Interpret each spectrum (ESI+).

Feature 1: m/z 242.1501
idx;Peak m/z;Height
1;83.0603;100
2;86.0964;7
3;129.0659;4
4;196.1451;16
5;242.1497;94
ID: Ion formula C11H20N3O3+; adduct and structure open. Retention time: 2.1 min.
Peak formulas, by exact mass: m/z 242.1497 precursor | m/z 196.1451 C10H18N3O+ loss of CH2O2 | m/z 129.0659 C5H9N2O2+ | m/z 86.0964 C5H12N+ | m/z 83.0603 C4H7N2+

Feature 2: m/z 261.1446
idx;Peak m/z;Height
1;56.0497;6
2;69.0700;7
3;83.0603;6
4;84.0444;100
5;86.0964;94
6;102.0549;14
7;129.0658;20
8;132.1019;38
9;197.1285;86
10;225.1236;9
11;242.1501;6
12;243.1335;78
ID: Ion C11H21N2O5+, likely [M+H]+ of C11H20N2O5; structure open. Retention time: 2.1 min.
Candidates for C11H20N2O5 [M+H]+, with the chance of each: glutamylisoleucine, CCC(C)C(NC(=O)C(N)CCC(=O)O)C(=O)O (0.43) | Glu-Leu, CC(C)CC(NC(=O)C(N)CCC(=O)O)C(=O)O (0.03) | gamma-Glu-Ile, CCC(C)C(NC(=O)CCC(N)C(=O)O)C(=O)O (0.03) | other (0.51)
Peak formulas, by exact mass: m/z 243.1335 C11H19N2O4+ loss of H2O | m/z 225.1236 C11H17N2O3+ loss of 2 H2O | m/z 197.1285 C10H17N2O2+ loss of CH2O2 + H2O | m/z 132.1019 C6H14NO2+ | m/z 129.0658 C5H9N2O2+ | m/z 102.0549 C4H8NO2+ | m/z 86.0964 C5H12N+ | m/z 84.0444 C4H6NO+ | m/z 83.0603 C4H7N2+ | m/z 69.0700 C5H9+ | m/z 56.0497 C3H6N+

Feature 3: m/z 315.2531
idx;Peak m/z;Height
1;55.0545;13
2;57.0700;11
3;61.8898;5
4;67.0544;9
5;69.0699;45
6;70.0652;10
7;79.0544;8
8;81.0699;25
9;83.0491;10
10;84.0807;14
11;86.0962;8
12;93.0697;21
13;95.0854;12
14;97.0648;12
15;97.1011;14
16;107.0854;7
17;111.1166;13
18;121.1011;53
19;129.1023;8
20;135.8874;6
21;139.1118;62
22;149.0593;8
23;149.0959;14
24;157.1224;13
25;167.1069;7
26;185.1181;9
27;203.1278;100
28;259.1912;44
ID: C18H34O4, seen as [M+H]+. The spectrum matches Dibutyl sebacate, C(CC)COC(=O)CCCCCCCCC(=O)OCCCC (MSI level 2). Retention time: 2.2 min.
Peak formulas, by exact mass: m/z 259.1912 C14H27O4+ from *OC(=O)CCCCCCCCC(=O)OCCCC | m/z 203.1278 C10H19O4+ | m/z 185.1181 C10H17O3+ | m/z 167.1069 C10H15O2+ | m/z 157.1224 C9H17O2+ from *CCCCC(=O)OCCCC | m/z 149.0959 C10H13O+ | m/z 139.1118 C9H15O+ | m/z 121.1011 C9H13+ | m/z 111.1166 C8H15+ | m/z 107.0854 C8H11+ | m/z 97.1011 C7H13+ | m/z 97.0648 C6H9O+ | m/z 95.0854 C7H11+ | m/z 93.0697 C7H9+ | m/z 83.0491 C5H7O+ | m/z 81.0699 C6H9+ | m/z 79.0544 C6H7+ | m/z 69.0699 C5H9+ | m/z 67.0544 C5H7+ | m/z 57.0700 C4H9+ from *CCCC | m/z 55.0545 C4H7+

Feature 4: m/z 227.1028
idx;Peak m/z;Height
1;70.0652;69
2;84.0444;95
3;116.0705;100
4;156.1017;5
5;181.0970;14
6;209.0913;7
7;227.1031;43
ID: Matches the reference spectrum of PyroGlu-Pro. Formula C10H14N2O4, ion [M+H]+, structure O=C1CCC(C(=O)N2CCCC2C(=O)O)N1. Retention time: 2.2 min.
Peak formulas, by exact mass: m/z 227.1031 precursor | m/z 209.0913 C10H13N2O3+ loss of H2O | m/z 181.0970 C9H13N2O2+ loss of CH2O2 | m/z 116.0705 C5H10NO2+ | m/z 84.0444 C4H6NO+ from *C1CCC(=O)N1 | m/z 70.0652 C4H8N+ pyrrolinium (proline/pyrrolidine immonium)

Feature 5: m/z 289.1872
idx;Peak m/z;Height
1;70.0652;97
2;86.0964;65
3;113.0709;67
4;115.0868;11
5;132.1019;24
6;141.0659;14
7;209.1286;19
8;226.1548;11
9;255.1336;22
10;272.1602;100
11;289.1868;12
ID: Level 3: related to the [M+H]+ ion of Citrulline, NC(=O)NCCCC(N)C(=O)O, with +C6H11NO (+113.0841 Da). Formula C12H24N4O4, [M+H]+. Treat the relationship as a lead only. Retention time: 2.3 min.
Peak formulas, by exact mass: m/z 289.1868 precursor | m/z 272.1602 C12H22N3O4+ loss of NH3 | m/z 226.1548 C11H20N3O2+ loss of CH5NO2 | m/z 141.0659 C6H9N2O2+ | m/z 115.0868 C5H11N2O+ | m/z 113.0709 C5H9N2O+ | m/z 70.0652 C4H8N+

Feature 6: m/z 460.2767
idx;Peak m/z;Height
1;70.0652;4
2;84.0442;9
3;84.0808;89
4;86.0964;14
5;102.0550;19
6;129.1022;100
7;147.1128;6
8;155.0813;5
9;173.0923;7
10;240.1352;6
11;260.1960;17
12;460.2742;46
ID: Ion C20H38N5O7+, likely [M+H]+ of C20H37N5O7; structure open. Likely class: Polypeptides. Retention time: 2.3 min.
Candidates for C20H37N5O7 [M+H]+, with the chance of each: CC(C)CC(NC(=O)C(CCCCN)NC(=O)C(CCC(=O)O)NC(=O)C(C)N)C(=O)O (in silico) (0.13) | CCC(C)C(NC(=O)C(CCCCN)NC(=O)C(CCC(=O)O)NC(=O)C(C)N)C(=O)O (in silico) (0.03) | other (0.84)
Peak formulas, by exact mass: m/z 460.2742 precursor | m/z 260.1960 C12H26N3O3+ | m/z 240.1352 C11H18N3O3+ | m/z 173.0923 C7H13N2O3+ | m/z 155.0813 C7H11N2O2+ | m/z 147.1128 C6H15N2O2+ | m/z 129.1022 C6H13N2O+ | m/z 102.0550 C4H8NO2+ | m/z 86.0964 C5H12N+ | m/z 84.0808 C5H10N+ | m/z 84.0442 C4H6NO+ | m/z 70.0652 C4H8N+

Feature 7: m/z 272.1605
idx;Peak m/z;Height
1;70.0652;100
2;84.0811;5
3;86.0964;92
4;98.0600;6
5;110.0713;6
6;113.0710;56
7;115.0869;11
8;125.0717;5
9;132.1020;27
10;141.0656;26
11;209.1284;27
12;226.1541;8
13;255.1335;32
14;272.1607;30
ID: Ion formula C12H22N3O4+; adduct and structure open. Retention time: 2.4 min.
Peak formulas, by exact mass: m/z 272.1607 precursor | m/z 255.1335 C12H19N2O4+ loss of NH3 | m/z 226.1541 C11H20N3O2+ loss of CH2O2 | m/z 209.1284 C11H17N2O2+ loss of CH5NO2 | m/z 141.0656 C6H9N2O2+ | m/z 132.1020 C6H14NO2+ | m/z 125.0717 C6H9N2O+ | m/z 115.0869 C5H11N2O+ | m/z 113.0710 C5H9N2O+ | m/z 110.0713 C5H8N3+ | m/z 98.0600 C5H8NO+ | m/z 86.0964 C5H12N+ | m/z 84.0811 C5H10N+ | m/z 70.0652 C4H8N+

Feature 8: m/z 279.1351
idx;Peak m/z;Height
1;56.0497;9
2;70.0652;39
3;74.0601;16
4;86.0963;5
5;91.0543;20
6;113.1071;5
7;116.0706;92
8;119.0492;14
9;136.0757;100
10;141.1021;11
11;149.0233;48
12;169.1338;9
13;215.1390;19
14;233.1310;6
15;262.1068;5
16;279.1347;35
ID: C14H18N2O4, [M+H]+: tyrosyl-proline or an isomer (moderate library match). C(=O)(C(N)Cc1ccc(O)cc1)N1CCCC1C(=O)O. Retention time: 2.4 min.
Peak formulas, by exact mass: m/z 279.1347 precursor | m/z 262.1068 C14H16NO4+ loss of NH3 | m/z 136.0757 C8H10NO+ | m/z 119.0492 C8H7O+ | m/z 116.0706 C5H10NO2+ | m/z 91.0543 C7H7+ | m/z 70.0652 C4H8N+

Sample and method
Organism: Homo sapiens
Acquired on: Q Exactive
Treatment: before Trikafta
Clinical group: cystic fibrosis
Study: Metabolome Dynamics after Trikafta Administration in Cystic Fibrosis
